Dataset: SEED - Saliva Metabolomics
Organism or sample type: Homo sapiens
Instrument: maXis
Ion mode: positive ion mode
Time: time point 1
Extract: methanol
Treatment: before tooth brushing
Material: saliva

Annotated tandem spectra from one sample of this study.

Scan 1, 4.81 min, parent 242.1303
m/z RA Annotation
115.055 97 C9H7+
116.061 199
132.080 72
133.087 34
151.031 179
153.028 45
168.057 999 C9H11ClN+
169.061 95
170.054 170
171.057 36
181.085 37
Assignment: [M+H]+ of C13H20ClNO: threo-Dihydrobupropion, CC(NC(C)(C)C)C(O)c1cccc(Cl)c1, or an isomer much like it. Class: Benzene and substituted derivatives.
Chance of each structure for C13H20ClNO [M+H]+: threo-Dihydrobupropion, CC(NC(C)(C)C)C(O)c1cccc(Cl)c1 (0.45); not listed (0.55)

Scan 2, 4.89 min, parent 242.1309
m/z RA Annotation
115.055 200 C9H7+
116.062 265 C9H8+•
117.061 31
133.088 64
143.060 30
151.032 180
153.030 66
168.057 999 C9H11ClN+
169.060 94
170.054 306
Assignment: [M+H]+ of C13H20ClNO: threo-Dihydrobupropion, CC(NC(C)(C)C)C(O)c1cccc(Cl)c1, or an isomer much like it. Class: Benzene and substituted derivatives.
Chance of each structure for C13H20ClNO [M+H]+: threo-Dihydrobupropion, CC(NC(C)(C)C)C(O)c1cccc(Cl)c1 (0.46); not listed (0.54)

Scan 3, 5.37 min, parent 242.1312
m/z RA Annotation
115.055 136 C9H7+
116.062 210 C9H8+•
133.087 20
143.061 23
151.030 157
153.032 57
168.057 999 C9H11ClN+
169.060 81
170.054 222
171.054 26
240.231 26
Assignment: [M+H]+ of C13H20ClNO: threo-Dihydrobupropion, CC(NC(C)(C)C)C(O)c1cccc(Cl)c1, or an isomer much like it. Class: Benzene and substituted derivatives.
Chance of each structure for C13H20ClNO [M+H]+: threo-Dihydrobupropion, CC(NC(C)(C)C)C(O)c1cccc(Cl)c1 (0.46); not listed (0.54)

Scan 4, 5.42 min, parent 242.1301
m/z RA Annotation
115.054 155 C9H7+
116.062 193 C9H8+•
117.065 28
131.073 68
132.079 62
133.086 62
149.015 27
151.031 159
152.036 33
153.031 72
168.058 999 C9H11ClN+
169.060 87
170.055 270
186.071 31
Assignment: [M+H]+ of C13H20ClNO: threo-Dihydrobupropion, CC(NC(C)(C)C)C(O)c1cccc(Cl)c1, or an isomer much like it. Class: Benzene and substituted derivatives.
Chance of each structure for C13H20ClNO [M+H]+: threo-Dihydrobupropion, CC(NC(C)(C)C)C(O)c1cccc(Cl)c1 (0.46); not listed (0.54)

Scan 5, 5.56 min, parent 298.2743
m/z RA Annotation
94.065 55 C6H8N+
103.054 59 C8H7+
107.073 67
108.082 73 C7H10N+
110.071 594
120.081 313 C8H10N+
133.065 55
179.092 80
197.102 60
248.238 91 C17H30N+
250.253 222 C17H32N+
258.099 78
260.238 248
262.252 190
278.249 241
279.248 76
280.264 999 C18H34NO+
281.264 103
Assignment: Composition C18H36NO2+; not identified further.
